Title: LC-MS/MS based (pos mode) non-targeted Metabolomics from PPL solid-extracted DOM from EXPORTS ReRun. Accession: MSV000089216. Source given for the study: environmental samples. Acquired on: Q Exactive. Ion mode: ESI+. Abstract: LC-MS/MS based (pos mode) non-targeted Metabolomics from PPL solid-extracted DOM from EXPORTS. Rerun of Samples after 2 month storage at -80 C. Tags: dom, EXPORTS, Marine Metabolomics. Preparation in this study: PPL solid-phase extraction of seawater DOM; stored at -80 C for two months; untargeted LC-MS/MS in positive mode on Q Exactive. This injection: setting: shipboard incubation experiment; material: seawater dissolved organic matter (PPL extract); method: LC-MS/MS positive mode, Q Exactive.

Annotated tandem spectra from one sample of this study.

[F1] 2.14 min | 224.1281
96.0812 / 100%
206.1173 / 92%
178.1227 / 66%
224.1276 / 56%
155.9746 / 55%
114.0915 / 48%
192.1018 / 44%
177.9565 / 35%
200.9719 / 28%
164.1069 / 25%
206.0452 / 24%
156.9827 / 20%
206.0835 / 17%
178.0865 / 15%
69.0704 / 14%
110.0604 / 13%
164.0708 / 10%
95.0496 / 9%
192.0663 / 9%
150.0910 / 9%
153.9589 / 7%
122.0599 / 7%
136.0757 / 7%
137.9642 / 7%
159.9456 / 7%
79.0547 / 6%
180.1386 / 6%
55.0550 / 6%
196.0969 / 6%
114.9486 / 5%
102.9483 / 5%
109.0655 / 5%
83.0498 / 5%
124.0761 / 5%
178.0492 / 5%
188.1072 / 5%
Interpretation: Ion formula C12H18NO3+; adduct and structure open. Estimated probability 1.00.
Peak assignments: 224.1276 C12H18NO3+ precursor; 206.1173 C12H16NO2+ (loss of H2O); 196.0969 C10H14NO3+ (loss of C2H4); 192.1018 C11H14NO2+ (loss of CH4O); 188.1072 C12H14NO+ (loss of 2 H2O); 180.1386 C11H18NO+ (loss of CO2); 178.1227 C11H16NO+ (loss of CH2O2); 178.0865 C10H12NO2+ (loss of C2H6O); 164.1069 C10H14NO+ (loss of C2H4O2); 164.0708 C9H10NO2+ (loss of C3H8O); 150.0910 C9H12NO+ (loss of C3H6O2); 136.0757 C8H10NO+ (loss of C4H8O2); 124.0761 C7H10NO+; 122.0599 C7H8NO+; 114.0915 C6H12NO+; 110.0604 C6H8NO+; 109.0655 C7H9O+; 96.0812 C6H10N+; 95.0496 C6H7O+; 83.0498 C5H7O+; 79.0547 C6H7+; 69.0704 C5H9+; 55.0550 C4H7+

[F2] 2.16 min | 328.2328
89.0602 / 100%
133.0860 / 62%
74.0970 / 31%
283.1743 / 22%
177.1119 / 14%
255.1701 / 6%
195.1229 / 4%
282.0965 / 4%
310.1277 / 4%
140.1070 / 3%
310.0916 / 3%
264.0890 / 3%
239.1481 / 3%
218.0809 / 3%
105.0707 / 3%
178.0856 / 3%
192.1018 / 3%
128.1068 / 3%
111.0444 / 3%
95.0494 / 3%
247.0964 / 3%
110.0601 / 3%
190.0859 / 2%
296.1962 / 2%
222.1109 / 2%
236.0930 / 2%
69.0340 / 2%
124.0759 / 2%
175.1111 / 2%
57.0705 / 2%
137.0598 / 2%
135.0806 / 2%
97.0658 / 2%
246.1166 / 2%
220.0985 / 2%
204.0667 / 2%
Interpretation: Ion formula C14H34NO7+; adduct and structure open. Estimated probability 0.97.
Peak assignments: 177.1119 C8H17O4+; 133.0860 C6H13O3+; 89.0602 C4H9O2+

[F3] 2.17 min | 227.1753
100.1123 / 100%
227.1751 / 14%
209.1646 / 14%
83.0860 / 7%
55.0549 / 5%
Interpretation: Ion formula C12H23N2O2+; adduct and structure open. Estimated probability 1.00.
Peak assignments: 227.1751 C12H23N2O2+ precursor; 209.1646 C12H21N2O+ (loss of H2O); 100.1123 C6H14N+; 83.0860 C6H11+; 55.0549 C4H7+

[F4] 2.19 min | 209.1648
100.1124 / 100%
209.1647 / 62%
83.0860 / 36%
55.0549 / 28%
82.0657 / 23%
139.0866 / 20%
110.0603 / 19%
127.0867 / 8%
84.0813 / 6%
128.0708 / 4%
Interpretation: Ion formula C12H21N2O+; adduct and structure open. Estimated probability 1.00.
Peak assignments: 209.1647 C12H21N2O+ precursor; 139.0866 C7H11N2O+ (loss of C5H10); 127.0867 C6H11N2O+ (loss of C6H10); 110.0603 C6H8NO+ (loss of C6H13N); 100.1124 C6H14N+; 84.0813 C5H10N+; 83.0860 C6H11+; 82.0657 C5H8N+; 55.0549 C4H7+

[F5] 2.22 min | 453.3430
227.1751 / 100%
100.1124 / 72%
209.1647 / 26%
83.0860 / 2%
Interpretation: Ion formula C24H45N4O4+; adduct and structure open. Estimated probability 0.91.
Peak assignments: 227.1751 C12H23N2O2+; 209.1647 C12H21N2O+; 100.1124 C6H14N+

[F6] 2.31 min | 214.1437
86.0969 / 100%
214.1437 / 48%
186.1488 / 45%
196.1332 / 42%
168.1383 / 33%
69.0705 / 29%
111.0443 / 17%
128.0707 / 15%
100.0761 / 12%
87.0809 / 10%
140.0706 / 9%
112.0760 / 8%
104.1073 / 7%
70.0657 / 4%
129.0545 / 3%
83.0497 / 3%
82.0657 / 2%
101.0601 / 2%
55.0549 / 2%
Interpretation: Ion formula C11H20NO3+; adduct and structure open. Estimated probability 1.00.
Peak assignments: 214.1437 C11H20NO3+ precursor; 196.1332 C11H18NO2+ (loss of H2O); 186.1488 C10H20NO2+ (loss of CO); 168.1383 C10H18NO+ (loss of CH2O2); 140.0706 C7H10NO2+ (loss of C4H10O); 128.0707 C6H10NO2+ (loss of C5H10O); 112.0760 C6H10NO+; 111.0443 C6H7O2+; 104.1073 C5H14NO+; 100.0761 C5H10NO+; 87.0809 C5H11O+; 86.0969 C5H12N+; 70.0657 C4H8N+; 69.0705 C5H9+

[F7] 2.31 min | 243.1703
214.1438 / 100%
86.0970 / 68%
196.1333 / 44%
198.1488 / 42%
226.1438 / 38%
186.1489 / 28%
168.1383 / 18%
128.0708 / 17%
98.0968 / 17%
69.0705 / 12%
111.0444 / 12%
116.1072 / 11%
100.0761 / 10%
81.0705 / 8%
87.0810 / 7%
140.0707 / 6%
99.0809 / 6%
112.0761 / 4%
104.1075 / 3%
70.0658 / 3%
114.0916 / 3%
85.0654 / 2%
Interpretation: Ion formula C12H23N2O3+; adduct and structure open. Estimated probability 0.98.
Peak assignments: 226.1438 C12H20NO3+ (loss of NH3); 214.1438 C11H20NO3+ (loss of CH3N); 198.1488 C11H20NO2+ (loss of CH3NO); 196.1333 C11H18NO2+ (loss of CH5NO); 186.1489 C10H20NO2+ (loss of C2H3NO); 168.1383 C10H18NO+ (loss of C2H5NO2); 140.0707 C7H10NO2+; 128.0708 C6H10NO2+; 116.1072 C6H14NO+; 112.0761 C6H10NO+; 111.0444 C6H7O2+; 100.0761 C5H10NO+; 99.0809 C6H11O+; 98.0968 C6H12N+; 87.0810 C5H11O+; 86.0970 C5H12N+; 81.0705 C6H9+; 69.0705 C5H9+

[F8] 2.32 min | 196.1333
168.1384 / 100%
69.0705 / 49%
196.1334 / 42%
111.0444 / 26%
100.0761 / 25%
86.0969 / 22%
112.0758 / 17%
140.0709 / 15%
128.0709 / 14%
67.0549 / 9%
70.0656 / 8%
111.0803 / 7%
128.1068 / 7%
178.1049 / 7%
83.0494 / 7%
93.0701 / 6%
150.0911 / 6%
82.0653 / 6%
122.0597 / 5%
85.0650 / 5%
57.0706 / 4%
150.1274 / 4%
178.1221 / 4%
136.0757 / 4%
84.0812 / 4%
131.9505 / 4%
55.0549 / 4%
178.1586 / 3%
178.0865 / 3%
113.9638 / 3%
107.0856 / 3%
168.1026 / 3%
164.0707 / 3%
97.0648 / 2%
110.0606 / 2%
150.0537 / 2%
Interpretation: Ion formula C11H18NO2+; adduct and structure open. Estimated probability 1.00.
Peak assignments: 196.1334 C11H18NO2+ precursor; 168.1384 C10H18NO+ (loss of CO); 150.1274 C10H16N+ (loss of CH2O2); 150.0911 C9H12NO+ (loss of C2H6O); 140.0709 C7H10NO2+ (loss of C4H8); 136.0757 C8H10NO+ (loss of C3H8O); 128.1068 C7H14NO+ (loss of C4H4O); 128.0709 C6H10NO2+ (loss of C5H8); 122.0597 C7H8NO+ (loss of C4H10O); 112.0758 C6H10NO+ (loss of C5H8O); 111.0803 C7H11O+ (loss of C4H7NO); 111.0444 C6H7O2+ (loss of C5H11N); 100.0761 C5H10NO+ (loss of C6H8O); 93.0701 C7H9+; 86.0969 C5H12N+; 85.0650 C5H9O+; 83.0494 C5H7O+; 82.0653 C5H8N+; 70.0656 C4H8N+; 69.0705 C5H9+; 67.0549 C5H7+; 57.0706 C4H9+

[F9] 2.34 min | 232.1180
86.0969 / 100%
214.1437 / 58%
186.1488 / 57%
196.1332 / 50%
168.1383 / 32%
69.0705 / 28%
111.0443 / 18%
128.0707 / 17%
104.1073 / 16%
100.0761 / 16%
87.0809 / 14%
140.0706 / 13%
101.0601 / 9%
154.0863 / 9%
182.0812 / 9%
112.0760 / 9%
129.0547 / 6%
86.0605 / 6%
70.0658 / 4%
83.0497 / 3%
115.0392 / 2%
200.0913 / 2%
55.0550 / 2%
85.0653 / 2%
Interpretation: Ion C10H18NO5+, likely [M+H]+ of C10H17NO5; structure open. Estimated probability 0.97.
Peak assignments: 182.0812 C9H12NO3+ (loss of CH6O2); 154.0863 C8H12NO2+ (loss of C2H6O3); 140.0706 C7H10NO2+ (loss of C3H8O3); 129.0547 C6H9O3+; 128.0707 C6H10NO2+; 112.0760 C6H10NO+; 111.0443 C6H7O2+; 104.1073 C5H14NO+; 101.0601 C5H9O2+; 100.0761 C5H10NO+; 87.0809 C5H11O+; 86.0969 C5H12N+; 86.0605 C4H8NO+; 69.0705 C5H9+

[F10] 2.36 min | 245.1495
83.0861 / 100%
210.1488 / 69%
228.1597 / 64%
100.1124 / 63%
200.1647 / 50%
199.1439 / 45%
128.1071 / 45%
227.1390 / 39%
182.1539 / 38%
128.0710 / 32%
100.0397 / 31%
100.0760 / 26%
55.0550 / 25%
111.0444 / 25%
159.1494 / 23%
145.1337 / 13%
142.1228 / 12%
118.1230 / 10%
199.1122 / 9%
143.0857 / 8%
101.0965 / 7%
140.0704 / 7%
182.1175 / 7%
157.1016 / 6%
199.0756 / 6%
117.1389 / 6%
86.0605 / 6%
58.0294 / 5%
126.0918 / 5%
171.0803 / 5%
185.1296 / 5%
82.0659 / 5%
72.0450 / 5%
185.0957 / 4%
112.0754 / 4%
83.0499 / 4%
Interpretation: Ion formula C11H21N2O4+; adduct and structure open. Estimated probability 0.99.
Peak assignments: 227.1390 C11H19N2O3+ (loss of H2O); 199.1439 C10H19N2O2+ (loss of CH2O2); 185.1296 C9H17N2O2+ (loss of C2H4O2); 182.1175 C10H16NO2+ (loss of CH5NO2); 159.1494 C8H19N2O+ (loss of C3H2O3); 145.1337 C7H17N2O+; 142.1228 C8H16NO+; 140.0704 C7H10NO2+; 128.1071 C7H14NO+; 128.0710 C6H10NO2+; 126.0918 C7H12NO+; 118.1230 C6H16NO+; 117.1389 C6H17N2+; 112.0754 C6H10NO+; 111.0444 C6H7O2+; 101.0965 C6H13O+; 100.1124 C6H14N+; 100.0760 C5H10NO+; 100.0397 C4H6NO2+; 86.0605 C4H8NO+; 83.0861 C6H11+; 83.0499 C5H7O+; 82.0659 C5H8N+; 72.0450 C3H6NO+; 58.0294 C2H4NO+; 55.0550 C4H7+

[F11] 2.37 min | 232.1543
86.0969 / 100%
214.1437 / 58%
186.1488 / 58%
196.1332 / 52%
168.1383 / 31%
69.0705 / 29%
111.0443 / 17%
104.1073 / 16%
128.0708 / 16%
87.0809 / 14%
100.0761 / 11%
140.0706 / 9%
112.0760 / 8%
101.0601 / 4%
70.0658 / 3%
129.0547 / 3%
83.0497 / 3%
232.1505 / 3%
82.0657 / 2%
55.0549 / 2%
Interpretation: Ion formula C11H22NO4+; adduct and structure open. Estimated probability 1.00.
Peak assignments: 214.1437 C11H20NO3+ (loss of H2O); 196.1332 C11H18NO2+ (loss of 2 H2O); 186.1488 C10H20NO2+ (loss of CH2O2); 168.1383 C10H18NO+ (loss of CH2O2 + H2O); 128.0708 C6H10NO2+; 112.0760 C6H10NO+; 111.0443 C6H7O2+; 104.1073 C5H14NO+; 101.0601 C5H9O2+; 100.0761 C5H10NO+; 87.0809 C5H11O+; 86.0969 C5H12N+; 69.0705 C5H9+

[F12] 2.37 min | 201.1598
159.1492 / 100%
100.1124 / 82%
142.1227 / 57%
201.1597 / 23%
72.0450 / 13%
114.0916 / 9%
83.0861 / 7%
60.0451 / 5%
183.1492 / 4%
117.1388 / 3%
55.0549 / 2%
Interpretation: Neutral formula C10H20N2O2 ([M+H]+); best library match N,n'-diacetyl-1,6-diaminohexane, SMILES CC(=O)NCCCCCCNC(C)=O.
Peak assignments: 201.1597 C10H21N2O2+ precursor; 183.1492 C10H19N2O+ (loss of H2O); 159.1492 C8H19N2O+ (loss of C2H2O); 142.1227 C8H16NO+ (loss of C2H5NO); 117.1388 C6H17N2+ (loss of C4H4O2); 100.1124 C6H14N+; 83.0861 C6H11+; 72.0450 C3H6NO+; 60.0451 C2H6NO+; 55.0549 C4H7+

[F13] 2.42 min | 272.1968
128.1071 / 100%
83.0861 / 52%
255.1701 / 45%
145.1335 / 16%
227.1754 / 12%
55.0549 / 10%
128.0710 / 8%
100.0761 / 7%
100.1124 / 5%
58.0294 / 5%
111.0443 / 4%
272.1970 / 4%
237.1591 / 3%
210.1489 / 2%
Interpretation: Ion formula C13H26N3O3+; adduct and structure open. Class: Carboxylic acids and derivatives. Estimated probability 0.96.
Peak assignments: 272.1970 C13H26N3O3+ precursor; 255.1701 C13H23N2O3+ (loss of NH3); 227.1754 C12H23N2O2+ (loss of CH3NO); 145.1335 C7H17N2O+; 128.1071 C7H14NO+; 128.0710 C6H10NO2+; 111.0443 C6H7O2+; 100.1124 C6H14N+; 100.0761 C5H10NO+; 83.0861 C6H11+; 58.0294 C2H4NO+; 55.0549 C4H7+

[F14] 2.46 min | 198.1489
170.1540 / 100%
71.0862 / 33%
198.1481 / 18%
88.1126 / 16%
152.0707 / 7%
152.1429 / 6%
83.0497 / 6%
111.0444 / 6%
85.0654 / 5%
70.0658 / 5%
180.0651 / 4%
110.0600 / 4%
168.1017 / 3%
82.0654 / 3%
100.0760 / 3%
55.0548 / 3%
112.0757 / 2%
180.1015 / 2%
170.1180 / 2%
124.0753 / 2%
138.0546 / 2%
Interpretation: Ion formula C11H20NO2+; adduct and structure open. Estimated probability 1.00.
Peak assignments: 198.1481 C11H20NO2+ precursor; 170.1540 C10H20NO+ (loss of CO); 152.1429 C10H18N+ (loss of CH2O2); 111.0444 C6H7O2+ (loss of C5H13N); 88.1126 C5H14N+; 85.0654 C5H9O+; 83.0497 C5H7O+; 71.0862 C5H11+; 70.0658 C4H8N+

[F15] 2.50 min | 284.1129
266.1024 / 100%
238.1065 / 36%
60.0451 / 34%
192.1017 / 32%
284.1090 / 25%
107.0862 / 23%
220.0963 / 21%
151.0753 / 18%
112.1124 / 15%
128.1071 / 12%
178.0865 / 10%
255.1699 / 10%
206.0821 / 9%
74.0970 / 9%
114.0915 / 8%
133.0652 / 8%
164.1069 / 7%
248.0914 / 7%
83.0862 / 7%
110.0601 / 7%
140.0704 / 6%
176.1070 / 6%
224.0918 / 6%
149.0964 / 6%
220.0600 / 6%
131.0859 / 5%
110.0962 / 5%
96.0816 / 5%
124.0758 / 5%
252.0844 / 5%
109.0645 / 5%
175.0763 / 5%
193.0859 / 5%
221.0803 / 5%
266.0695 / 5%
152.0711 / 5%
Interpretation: Ion C13H18NO6+, likely [M+H]+ of C13H17NO6; structure open. Estimated probability 0.94.
Peak assignments: 266.1024 C13H16NO5+ (loss of H2O); 248.0914 C13H14NO4+ (loss of 2 H2O); 224.0918 C11H14NO4+ (loss of C2H4O2); 206.0821 C11H12NO3+ (loss of C2H6O3); 193.0859 C11H13O3+ (loss of C2H5NO3); 192.1017 C11H14NO2+ (loss of C2H4O4); 178.0865 C10H12NO2+; 176.1070 C11H14NO+; 175.0763 C11H11O2+; 164.1069 C10H14NO+; 152.0711 C8H10NO2+; 151.0753 C9H11O2+; 149.0964 C10H13O+; 140.0704 C7H10NO2+; 133.0652 C9H9O+; 131.0859 C10H11+; 128.1071 C7H14NO+; 124.0758 C7H10NO+; 114.0915 C6H12NO+; 112.1124 C7H14N+; 110.0962 C7H12N+; 110.0601 C6H8NO+; 109.0645 C7H9O+; 107.0862 C8H11+; 96.0816 C6H10N+; 83.0862 C6H11+; 74.0970 C4H12N+; 60.0451 C2H6NO+

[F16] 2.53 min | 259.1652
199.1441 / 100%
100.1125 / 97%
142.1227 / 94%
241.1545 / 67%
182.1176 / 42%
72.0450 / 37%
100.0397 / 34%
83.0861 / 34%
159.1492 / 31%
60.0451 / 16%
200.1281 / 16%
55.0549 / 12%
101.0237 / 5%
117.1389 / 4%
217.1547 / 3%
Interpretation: Ion formula C12H23N2O4+; adduct and structure open. Estimated probability 1.00.
Peak assignments: 241.1545 C12H21N2O3+ (loss of H2O); 200.1281 C10H18NO3+ (loss of C2H5NO); 199.1441 C10H19N2O2+ (loss of C2H4O2); 182.1176 C10H16NO2+ (loss of C2H7NO2); 159.1492 C8H19N2O+; 142.1227 C8H16NO+; 101.0237 C4H5O3+; 100.1125 C6H14N+; 100.0397 C4H6NO2+; 83.0861 C6H11+; 72.0450 C3H6NO+; 60.0451 C2H6NO+; 55.0549 C4H7+

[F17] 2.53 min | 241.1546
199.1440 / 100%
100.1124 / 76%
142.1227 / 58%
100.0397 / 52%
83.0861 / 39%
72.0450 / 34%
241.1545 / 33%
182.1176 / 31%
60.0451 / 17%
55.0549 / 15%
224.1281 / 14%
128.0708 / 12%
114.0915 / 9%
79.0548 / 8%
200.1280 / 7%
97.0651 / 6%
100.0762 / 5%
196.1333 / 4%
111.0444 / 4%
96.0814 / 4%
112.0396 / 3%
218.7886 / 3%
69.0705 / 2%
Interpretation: Ion formula C12H21N2O3+; adduct and structure open. Estimated probability 0.95.
Peak assignments: 241.1545 C12H21N2O3+ precursor; 224.1281 C12H18NO3+ (loss of NH3); 200.1280 C10H18NO3+ (loss of C2H3N); 199.1440 C10H19N2O2+ (loss of C2H2O); 196.1333 C11H18NO2+ (loss of CH3NO); 182.1176 C10H16NO2+ (loss of C2H5NO); 142.1227 C8H16NO+ (loss of C4H5NO2); 128.0708 C6H10NO2+; 114.0915 C6H12NO+; 111.0444 C6H7O2+; 100.1124 C6H14N+; 100.0762 C5H10NO+; 100.0397 C4H6NO2+; 97.0651 C6H9O+; 83.0861 C6H11+; 79.0548 C6H7+; 72.0450 C3H6NO+; 60.0451 C2H6NO+; 55.0549 C4H7+

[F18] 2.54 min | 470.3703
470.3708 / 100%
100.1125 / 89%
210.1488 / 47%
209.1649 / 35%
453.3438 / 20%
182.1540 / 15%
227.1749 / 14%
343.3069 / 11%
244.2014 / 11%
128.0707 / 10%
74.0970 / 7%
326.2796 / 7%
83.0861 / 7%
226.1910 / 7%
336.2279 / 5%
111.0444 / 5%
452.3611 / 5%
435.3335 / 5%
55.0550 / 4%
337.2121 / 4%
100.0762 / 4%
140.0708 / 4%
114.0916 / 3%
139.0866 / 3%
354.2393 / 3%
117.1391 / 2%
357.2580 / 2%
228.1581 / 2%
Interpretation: Ion C24H48N5O4+, likely [M+H]+ of C24H47N5O4; structure open. Estimated probability 0.99.
Peak assignments: 470.3708 C24H48N5O4+ precursor; 453.3438 C24H45N4O4+ (loss of NH3); 452.3611 C24H46N5O3+ (loss of H2O); 435.3335 C24H43N4O3+ (loss of H2O + NH3); 343.3069 C18H39N4O2+; 210.1488 C12H20NO2+; 209.1649 C12H21N2O+; 182.1540 C11H20NO+; 128.0707 C6H10NO2+; 111.0444 C6H7O2+; 100.1125 C6H14N+; 100.0762 C5H10NO+; 83.0861 C6H11+; 74.0970 C4H12N+; 55.0550 C4H7+
